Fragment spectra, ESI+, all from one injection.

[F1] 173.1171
155.107, 100 <C9H15O2+>; 156.109, 11; 95.085, 10 <C7H11+>; 137.096, 9 <C9H13O+>; 109.103, 6; 173.114, 5;
119.085, 4; 127.111, 2 <C8H15O+>
Assignment: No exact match. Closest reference: delta-Decalactone, CCCCCC1CCCC(=O)O1 ([M+H]+ 171.1380), shifted by +1.9793 (+O -CH2). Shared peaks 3, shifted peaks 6. Likely C9H16O3, observed as [M+H]+. Treat the relationship as a lead only. Retention 3.9 min.

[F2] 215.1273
215.127, 100 <precursor>; 151.112, 86 <C10H15O+>; 133.101, 64 <C10H13+>; 169.122, 63 <C10H17O2+>; 109.101, 44 <C8H13+>; 197.115, 16 <C11H17O3+>;
151.074, 15 <C9H11O2+>; 107.086, 13 <C8H11+>; 171.138, 11 <C10H19O2+>; 109.065, 11 <C7H9O+>; 127.075, 9 <C7H11O2+>; 91.055, 9 <C7H7+>;
123.079, 9 <C8H11O+>; 179.105, 8 <C11H15O2+>; 105.071, 8 <C8H9+>; 152.114, 7; 99.080, 6 <C6H11O+>; 99.044, 6 <C5H7O2+>;
134.106, 6; 170.126, 5; 101.061, 5; 123.116, 5 <C9H15+>; 181.125, 5; 170.095, 4;
169.079, 4; 125.094, 4; 187.096, 4 <C9H15O4+>; 160.094, 4; 198.119, 3; 127.040, 3;
95.087, 3; 125.127, 3; 96.089, 3; 151.181, 3; 76.050, 3; 111.081, 3
Assignment: C11H19O4+; most likely C11H18O4 as [M+H]+. No structure assigned. Estimated probability 0.95. Retention 3.9 min.

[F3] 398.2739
131.070, 100 <C6H11O3+>; 381.247, 59 <C18H37O8+>; 329.193, 53; 189.112, 26 <C9H17O4+>; 396.258, 15; 247.151, 15;
382.250, 12; 132.074, 9; 379.232, 8; 103.076, 7 <C5H11O2+>; 398.269, 6; 115.074, 5 <C6H11O2+>;
117.090, 5 <C6H13O2+>; 380.239, 4; 190.116, 3; 191.127, 3; 175.131, 3; 248.152, 3;
207.121, 3; 305.193, 2; 383.255, 2; 149.083, 2
Assignment: C18H40NO8+; most likely C18H36O8 as [M+NH4]+. No structure assigned. Estimated probability 0.97. Retention 3.9 min.
Possible structures for C18H36O8 [M+NH4]+ (probability): 0.15 CC(O)COC(C)COC(C)COC(C)COC(C)COC(C)C(=O)O (in silico); 0.09 CC(O)COC(C)COC(C)COC(C)C(=O)OC(C)COC(C)CO; 0.05 CC(O)COC(C)COC(C)COC(C)COC(C)COCCC(=O)O; 0.71 other

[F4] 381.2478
131.070, 100 <C6H11O3+>; 189.111, 22 <C9H17O4+>; 367.270, 15; 117.091, 15 <C6H13O2+>; 381.247, 12 <precursor>; 132.074, 11;
103.076, 9 <C5H11O2+>; 115.075, 6 <C6H11O2+>; 175.132, 6 <C9H19O3+>; 247.154, 6 <C12H23O5+>; 190.118, 4; 379.217, 3;
149.078, 3; 365.213, 3; 365.254, 2; 251.180, 2; 155.106, 2; 233.176, 2;
176.138, 2
Assignment: C18H37O8+; most likely C18H36O8 as [M+H]+. No structure assigned. Class: Organooxygen compounds. Estimated probability 0.96. Retention 4.0 min.
Possible structures for C18H36O8 [M+H]+ (probability): 0.15 CC(O)COC(C)COC(C)COC(C)COC(C)COC(C)C(=O)O (in silico); 0.09 CC(O)COC(C)COC(C)COC(C)C(=O)OC(C)COC(C)CO; 0.04 CC(O)COC(C)COC(C)COC(C)COC(C)COCCC(=O)O; 0.72 other

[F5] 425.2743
117.054, 100 <C5H9O3+>; 175.096, 32 <C8H15O4+>; 117.091, 29 <C6H13O2+>; 425.275, 23 <precursor>; 175.133, 15 <C9H19O3+>; 233.138, 12 <C11H21O5+>;
225.107, 8; 233.175, 7 <C12H25O4+>; 131.069, 6 <C6H11O3+>; 118.059, 5; 135.064, 5 <C5H11O4+>; 409.248, 3;
177.052, 3; 423.235, 3; 411.297, 3; 193.108, 2; 251.143, 2; 291.180, 2;
309.190, 2; 99.082, 2; 189.111, 2; 115.073, 2; 275.125, 2; 193.140, 2
Assignment: C20H41O9+; most likely C20H40O9 as [M+H]+. No structure assigned. Estimated probability 0.94. Retention 4.0 min.
Possible structures for C20H40O9 [M+H]+ (probability): 0.14 CC(O)COC(C)COC(C)COC(C)COC(C)COC(C)COCC(=O)O (in silico); 0.03 CC(CO)OCC(C)OCC(C)OCC(C)OCC(C)OCC(C)OCC(=O)O (in silico); 0.83 other

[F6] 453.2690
157.121, 100 <C9H17O2+>; 103.039, 60 <C4H7O3+>; 297.154, 54 <C12H25O8+>; 451.265, 50; 251.161, 40; 99.079, 38 <C6H11O+>;
117.091, 30 <C6H13O2+>; 175.131, 24 <C9H19O3+>; 453.272, 23; 191.090, 21 <C8H15O5+>; 235.117, 20 <C10H19O6+>; 279.143, 17 <C12H23O7+>;
355.195, 17 <C15H31O9+>; 147.065, 16 <C6H11O4+>; 115.074, 15 <C6H11O2+>; 103.076, 13 <C5H11O2+>; 269.160, 12 <C11H25O7+>; 131.071, 11 <C6H11O3+>;
233.174, 11 <C12H25O4+>; 158.126, 10; 133.086, 9 <C6H13O3+>; 291.216, 9 <C15H31O5+>; 395.227, 9 <C18H35O9+>; 101.096, 7 <C6H13O+>;
143.071, 7 <C7H11O3+>; 337.188, 7; 165.113, 7; 163.093, 7; 436.272, 7; 252.162, 7;
356.198, 7; 299.162, 7; 175.094, 7; 155.103, 6; 417.266, 6; 223.149, 6 <C17H19+>
Assignment: Composition C21H41O10+; not identified further. Estimated probability 0.97. Retention 4.0 min.

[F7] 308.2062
157.122, 100 <C9H17O2+>; 291.181, 86 <C14H27O6+>; 99.080, 34 <C6H11O+>; 292.185, 11; 117.054, 10 <C5H9O3+>; 175.096, 10 <C8H15O4+>;
158.125, 9; 308.204, 7 <precursor>; 115.075, 7 <C6H11O2+>; 193.105, 6 <C8H17O5+>; 117.091, 5 <C6H13O2+>; 101.097, 3;
233.135, 3; 289.180, 2; 100.083, 2; 175.126, 2; 215.171, 2
Assignment: C14H30NO6+; most likely C14H26O6 as [M+NH4]+. No structure assigned. Estimated probability 0.97. Retention 4.0 min.

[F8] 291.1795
157.122, 100 <C9H17O2+>; 99.080, 58 <C6H11O+>; 117.054, 23 <C5H9O3+>; 115.074, 13 <C6H11O2+>; 193.108, 11 <C8H17O5+>; 291.178, 11 <precursor>;
117.092, 8 <C6H13O2+>; 158.125, 8; 101.095, 7 <C6H13O+>; 135.064, 6 <C5H11O4+>; 100.083, 4; 157.083, 3;
118.058, 3; 273.179, 3; 157.161, 3; 175.096, 3; 97.066, 3; 233.137, 3;
177.131, 2; 147.099, 2; 275.200, 2; 272.208, 2
Assignment: Composition C14H27O6+; not identified further. Estimated probability 0.95. Retention 4.0 min.

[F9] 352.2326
157.122, 100 <C9H17O2+>; 335.206, 63 <C16H31O7+>; 99.080, 26 <C6H11O+>; 352.231, 24 <precursor>; 215.163, 12 <C12H23O3+>; 336.211, 12;
103.039, 10 <C4H7O3+>; 219.122, 9 <C10H19O5+>; 158.126, 8; 161.080, 6 <C7H13O4+>; 237.134, 6 <C10H21O6+>; 115.075, 5 <C6H11O2+>;
101.096, 4 <C6H13O+>; 179.090, 3; 175.132, 3; 277.165, 3; 117.093, 3; 216.165, 2;
100.083, 2
Assignment: C16H34NO7+; most likely C16H30O7 as [M+NH4]+. No structure assigned. Estimated probability 0.98. Retention 4.1 min.

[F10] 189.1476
143.106, 100 <C8H15O2+>; 125.096, 91 <C8H13O+>; 97.101, 33 <C7H13+>; 189.148, 22 <precursor>; 171.137, 16 <C10H19O2+>; 126.099, 8;
107.085, 7 <C8H11+>; 144.110, 6; 83.085, 4 <C6H11+>; 98.104, 2; 172.141, 2
Assignment: C10H21O3+; most likely C10H20O3 as [M+H]+. No structure assigned. Estimated probability 0.99. Retention 4.1 min.
Possible structures for C10H20O3 [M+H]+ (probability): 0.44 ethyl 8-hydroxyoctanoate, CCOC(=O)CCCCCCCO; 0.03 r-ethyl-3-hydroxyoctanoate, CCCCCC(O)CC(=O)OCC; 0.53 other

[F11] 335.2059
157.122, 100 <C9H17O2+>; 99.080, 56 <C6H11O+>; 103.040, 22; 115.076, 18 <C6H11O2+>; 161.081, 15 <C7H13O4+>; 333.167, 14;
158.127, 13; 167.070, 11 <C9H11O3+>; 252.167, 10; 179.085, 10 <C14H11+>; 333.206, 9; 215.163, 9 <C12H23O3+>;
219.117, 9; 237.130, 9; 149.061, 8; 220.125, 8; 125.058, 8; 121.051, 8;
157.161, 7; 301.148, 6; 277.179, 6; 319.190, 6; 303.121, 6; 117.090, 6 <C6H13O2+>;
101.097, 6; 205.093, 6; 133.098, 6; 253.177, 5; 150.063, 5; 318.214, 5;
225.127, 5; 317.310, 5; 317.185, 5; 269.187, 5; 269.150, 4; 275.166, 4
Assignment: Composition C16H31O7+; not identified further. This ion alone may not settle the call. Estimated probability 0.92. Retention 4.1 min.

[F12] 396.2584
157.121, 100 <C9H17O2+>; 396.256, 74 <precursor>; 379.232, 61 <C18H35O8+>; 99.080, 21 <C6H11O+>; 215.163, 21 <C12H23O3+>; 205.108, 15 <C9H17O5+>;
103.039, 12 <C4H7O3+>; 263.147, 11 <C12H23O6+>; 223.117, 11 <C9H19O6+>; 380.231, 9; 158.124, 9; 115.075, 8 <C6H11O2+>;
147.064, 8 <C6H11O4+>; 117.091, 7 <C6H13O2+>; 175.131, 6; 133.087, 5; 281.155, 4; 101.094, 4;
100.085, 3; 216.167, 3; 119.072, 2; 102.099, 2
Assignment: C18H38NO8+; most likely C18H34O8 as [M+NH4]+. No structure assigned. Estimated probability 0.98. Retention 4.2 min.

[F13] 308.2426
291.216, 100 <C15H31O5+>; 157.122, 35 <C9H17O2+>; 292.219, 18; 99.081, 14 <C6H11O+>; 117.090, 5 <C6H13O2+>; 215.163, 5 <C12H23O3+>;
175.133, 4 <C9H19O3+>; 115.074, 4; 158.125, 3; 101.096, 2
Assignment: C15H34NO5+; most likely C15H30O5 as [M+NH4]+. No structure assigned. Estimated probability 0.92. Retention 4.3 min.
Possible structures for C15H30O5 [M+NH4]+ (probability): 0.14 C=CCOCC(C)OCC(C)OCC(C)OCC(C)O; 0.86 other

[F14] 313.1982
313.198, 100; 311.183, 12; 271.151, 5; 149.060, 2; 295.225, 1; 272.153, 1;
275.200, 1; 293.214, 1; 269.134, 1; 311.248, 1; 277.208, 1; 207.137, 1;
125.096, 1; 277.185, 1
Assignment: Not annotated. Retention 4.4 min.

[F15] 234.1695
217.143, 100 <C11H21O4+>; 125.096, 14 <C8H13O+>; 218.146, 11; 199.132, 6 <C11H19O3+>; 97.101, 5 <C7H13+>; 189.110, 3;
171.138, 3; 153.091, 3; 135.081, 3; 107.086, 2
Assignment: Composition C11H24NO4+; not identified further. Estimated probability 1.00. Retention 4.5 min.

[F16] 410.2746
157.122, 100 <C9H17O2+>; 410.274, 65 <precursor>; 393.248, 39 <C19H37O8+>; 215.164, 27 <C12H23O3+>; 99.081, 23 <C6H11O+>; 103.039, 12 <C4H7O3+>;
394.253, 9; 237.132, 9 <C10H21O6+>; 158.126, 9; 175.132, 8 <C9H19O3+>; 115.075, 6 <C6H11O2+>; 277.162, 5 <C13H25O6+>;
219.121, 5 <C10H19O5+>; 161.081, 5 <C7H13O4+>; 101.094, 4; 117.090, 4 <C6H13O2+>; 295.178, 3; 273.206, 3;
159.136, 3; 216.165, 3; 133.087, 3; 179.091, 2
Assignment: C19H40NO8+; most likely C19H36O8 as [M+NH4]+. No structure assigned. Class: Carboxylic acids and derivatives. Estimated probability 0.98. Retention 4.5 min.

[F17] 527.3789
117.091, 100 <C6H13O2+>; 175.132, 66 <C9H19O3+>; 527.377, 45 <precursor>; 233.175, 30 <C12H25O4+>; 157.123, 22 <C9H17O2+>; 511.347, 22 <C25H51O10+>;
103.074, 16 <C5H11O2+>; 161.117, 13 <C8H17O3+>; 291.215, 13 <C15H31O5+>; 133.085, 10 <C6H13O3+>; 219.158, 10 <C11H23O4+>; 277.201, 8 <C14H29O5+>;
371.122, 7; 176.134, 6; 115.075, 6 <C6H11O2+>; 251.183, 6 <C12H27O5+>; 349.261, 6; 512.350, 5;
99.078, 5; 297.187, 5; 103.039, 5 <C4H7O3+>; 89.060, 5 <C4H9O2+>; 215.162, 4 <C12H23O3+>; 295.213, 4;
313.121, 4; 131.071, 4 <C6H11O3+>; 335.247, 4; 135.106, 4; 101.059, 4; 337.226, 4;
469.339, 4; 292.221, 4; 127.076, 4; 337.120, 4; 395.253, 4; 99.045, 3
Assignment: C26H55O10+; most likely C26H54O10 as [M+H]+. No structure assigned. Estimated probability 0.94. Retention 4.6 min.

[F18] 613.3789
157.121, 100 <C9H17O2+>; 215.163, 36 <C12H23O3+>; 103.039, 27 <C4H7O3+>; 99.080, 25 <C6H11O+>; 341.178, 22 <C14H29O9+>; 131.070, 16 <C6H11O3+>;
133.084, 15 <C6H13O3+>; 175.132, 14 <C9H19O3+>; 115.075, 13 <C6H11O2+>; 399.221, 12 <C17H35O10+>; 235.119, 11; 158.122, 11;
189.112, 9 <C9H17O4+>; 457.269, 7; 381.211, 7 <C17H33O9+>; 191.090, 7 <C8H15O5+>; 147.066, 6 <C6H11O4+>; 279.144, 6 <C12H23O7+>;
371.122, 6; 611.304, 6; 207.121, 6 <C9H19O5+>; 233.178, 6; 439.255, 5 <C20H39O10+>; 613.385, 5;
323.172, 4; 177.111, 4 <C8H17O4+>; 191.124, 4; 163.097, 4; 599.382, 4; 99.042, 4;
89.060, 4; 295.100, 3; 273.206, 3; 117.091, 3; 97.064, 3; 283.178, 3
Assignment: C29H57O13+; most likely C29H56O13 as [M+H]+. No structure assigned. Estimated probability 0.95. Retention 4.8 min.

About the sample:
MS platform: maXis
Run type: blank
Title: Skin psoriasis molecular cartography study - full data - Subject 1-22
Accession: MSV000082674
